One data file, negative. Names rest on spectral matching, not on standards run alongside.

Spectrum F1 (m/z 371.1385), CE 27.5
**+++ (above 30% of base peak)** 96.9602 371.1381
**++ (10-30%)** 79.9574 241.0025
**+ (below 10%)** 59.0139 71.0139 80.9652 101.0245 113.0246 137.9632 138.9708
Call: Likely formula C14H28O9S ([M-H]-, ion C14H27O9S-). Estimated probability 0.98.
Peak assignments: 80.9652 HO3S-; 96.9602 HO4S-; 101.0245 C4H5O3-; 138.9708 C2H3O5S-; 241.0025 C6H9O8S-; 371.1381 precursor

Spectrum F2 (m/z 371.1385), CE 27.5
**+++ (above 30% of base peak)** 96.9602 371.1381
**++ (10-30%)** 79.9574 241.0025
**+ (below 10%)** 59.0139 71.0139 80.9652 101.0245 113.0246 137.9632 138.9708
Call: Likely formula C14H28O9S ([M-H]-, ion C14H27O9S-). Estimated probability 0.98.
Peak assignments: 80.9652 HO3S-; 96.9602 HO4S-; 101.0245 C4H5O3-; 138.9708 C2H3O5S-; 241.0025 C6H9O8S-; 371.1381 precursor

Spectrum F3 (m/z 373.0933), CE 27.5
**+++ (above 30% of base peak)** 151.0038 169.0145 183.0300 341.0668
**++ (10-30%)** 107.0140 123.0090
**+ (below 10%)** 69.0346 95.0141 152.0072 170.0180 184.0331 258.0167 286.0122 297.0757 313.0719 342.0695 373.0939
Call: Likely formula C19H18O8 ([M-H]-, ion C19H17O8-). Estimated probability 0.99.
Peak assignments: 95.0141 C5H3O2-; 169.0145 C7H5O5-; 183.0300 C8H7O5-; 341.0668 C18H13O7- (loss of CH4O); 373.0939 precursor

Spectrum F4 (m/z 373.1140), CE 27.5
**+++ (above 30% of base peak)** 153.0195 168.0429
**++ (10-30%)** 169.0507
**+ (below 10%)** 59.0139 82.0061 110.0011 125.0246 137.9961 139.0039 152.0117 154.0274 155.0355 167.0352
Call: Likely formula C16H22O10 ([M-H]-, ion C16H21O10-). Class: Organooxygen compounds. Estimated probability 0.99.
Peak assignments: 125.0246 C6H5O3-; 153.0195 C7H5O4-; 154.0274 C7H6O4-•; 167.0352 C8H7O4-; 168.0429 C8H8O4-•; 169.0507 C8H9O4-

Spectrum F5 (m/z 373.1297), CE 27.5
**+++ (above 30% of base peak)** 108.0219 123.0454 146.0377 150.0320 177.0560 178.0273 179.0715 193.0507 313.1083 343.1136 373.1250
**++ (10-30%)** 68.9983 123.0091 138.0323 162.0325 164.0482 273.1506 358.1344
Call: Unknown.

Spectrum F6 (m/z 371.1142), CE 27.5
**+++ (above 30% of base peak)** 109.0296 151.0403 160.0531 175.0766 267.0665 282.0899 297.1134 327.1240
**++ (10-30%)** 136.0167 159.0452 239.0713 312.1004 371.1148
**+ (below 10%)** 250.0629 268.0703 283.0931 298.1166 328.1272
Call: Composition C20H19O7-; not identified further. Estimated probability 1.00.
Peak assignments: 109.0296 C6H5O2-; 136.0167 C7H4O3-•; 151.0403 C8H7O3-; 159.0452 C10H7O2-; 160.0531 C10H8O2-•; 175.0766 C11H11O2-; 239.0713 C15H11O3-; 267.0665 C16H11O4-; 282.0899 C17H14O4-•; 297.1134 C18H17O4- (loss of C2H2O3); 312.1004 C18H16O5-•; 327.1240 C19H19O5- (loss of CO2); 371.1148 precursor

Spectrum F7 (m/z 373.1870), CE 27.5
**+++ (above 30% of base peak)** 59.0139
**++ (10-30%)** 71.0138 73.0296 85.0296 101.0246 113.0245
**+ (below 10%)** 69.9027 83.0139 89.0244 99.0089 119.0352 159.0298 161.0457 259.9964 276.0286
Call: [M-H]-, C18H30O8, OC1C(O)C(CO)OC(OC2CCC(CC(=O)O)C2CC=CCC)C1O, 2-[2-[(Z)-pent-2-enyl]-3-[3,4,5-trihydroxy-6-(hydroxymethyl)oxan-2-yl]oxycyclopentyl]acetic acid [level 2] No standard was run, so an isomer is possible. (Lipids and lipid-like molecules / Fatty Acyls).
Peak assignments: 59.0139 C2H3O2-; 71.0138 C3H3O2-; 73.0296 C3H5O2-; 83.0139 C4H3O2-; 85.0296 C4H5O2-; 89.0244 C3H5O3-; 101.0246 C4H5O3-; 113.0245 C5H5O3-; 119.0352 C4H7O4-

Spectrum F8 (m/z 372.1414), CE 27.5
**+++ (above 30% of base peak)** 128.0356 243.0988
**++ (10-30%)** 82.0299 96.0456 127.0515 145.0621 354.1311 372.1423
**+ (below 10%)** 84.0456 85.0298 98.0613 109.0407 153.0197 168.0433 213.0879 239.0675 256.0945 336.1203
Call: Composition C15H22N3O8-; not identified further. Class: Carboxylic acids and derivatives. Estimated probability 0.97.
Peak assignments: 82.0299 C4H4NO-; 84.0456 C4H6NO-; 96.0456 C5H6NO-; 98.0613 C5H8NO-; 127.0515 C5H7N2O2-; 128.0356 C5H6NO3-; 145.0621 C5H9N2O3-; 153.0197 C7H5O4-; 243.0988 C10H15N2O5-; 354.1311 C15H20N3O7- (loss of H2O); 372.1423 precursor

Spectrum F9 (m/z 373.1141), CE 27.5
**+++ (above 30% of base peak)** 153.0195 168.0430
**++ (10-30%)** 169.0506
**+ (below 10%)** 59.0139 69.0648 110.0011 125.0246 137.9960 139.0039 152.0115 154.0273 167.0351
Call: Likely formula C16H22O10 ([M-H]-, ion C16H21O10-). Class: Organooxygen compounds. Estimated probability 0.99.
Peak assignments: 59.0139 C2H3O2-; 125.0246 C6H5O3-; 153.0195 C7H5O4-; 167.0351 C8H7O4-; 168.0430 C8H8O4-•; 169.0506 C8H9O4-

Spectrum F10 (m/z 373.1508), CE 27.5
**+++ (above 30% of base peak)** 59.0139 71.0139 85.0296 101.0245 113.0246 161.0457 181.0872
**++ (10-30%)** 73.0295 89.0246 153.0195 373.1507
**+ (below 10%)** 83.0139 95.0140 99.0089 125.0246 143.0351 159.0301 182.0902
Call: Likely formula C17H26O9 ([M-H]-, ion C17H25O9-). Estimated probability 0.88.
Peak assignments: 59.0139 C2H3O2-; 71.0139 C3H3O2-; 73.0295 C3H5O2-; 83.0139 C4H3O2-; 85.0296 C4H5O2-; 89.0246 C3H5O3-; 95.0140 C5H3O2-; 99.0089 C4H3O3-; 101.0245 C4H5O3-; 113.0246 C5H5O3-; 125.0246 C6H5O3-; 143.0351 C6H7O4-; 153.0195 C7H5O4-; 159.0301 C6H7O5-; 161.0457 C6H9O5-; 181.0872 C10H13O3-; 373.1507 precursor

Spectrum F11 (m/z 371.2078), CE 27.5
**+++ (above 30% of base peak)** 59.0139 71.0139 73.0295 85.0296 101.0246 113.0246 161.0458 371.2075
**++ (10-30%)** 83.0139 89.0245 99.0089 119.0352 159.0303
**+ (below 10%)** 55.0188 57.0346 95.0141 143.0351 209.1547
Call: Composition C19H31O7-; not identified further. Estimated probability 1.00.
Peak assignments: 55.0188 C3H3O-; 57.0346 C3H5O-; 59.0139 C2H3O2-; 71.0139 C3H3O2-; 73.0295 C3H5O2-; 83.0139 C4H3O2-; 85.0296 C4H5O2-; 89.0245 C3H5O3-; 95.0141 C5H3O2-; 99.0089 C4H3O3-; 101.0246 C4H5O3-; 113.0246 C5H5O3-; 119.0352 C4H7O4-; 143.0351 C6H7O4-; 159.0303 C6H7O5-; 161.0458 C6H9O5-; 209.1547 C13H21O2-; 371.2075 precursor

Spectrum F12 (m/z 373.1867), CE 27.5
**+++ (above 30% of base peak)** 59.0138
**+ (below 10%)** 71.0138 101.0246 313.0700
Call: Likely formula C18H30O8 ([M-H]-, ion C18H29O8-). Estimated probability 0.95.
Peak assignments: 59.0138 C2H3O2-; 71.0138 C3H3O2-

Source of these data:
Study organism: Stachyurus yunnanensis
Mass spectrometer: Q Exactive
Title: Reference metabolome of Stachyurus yunnanensis, several tissues, redundant spectra removed
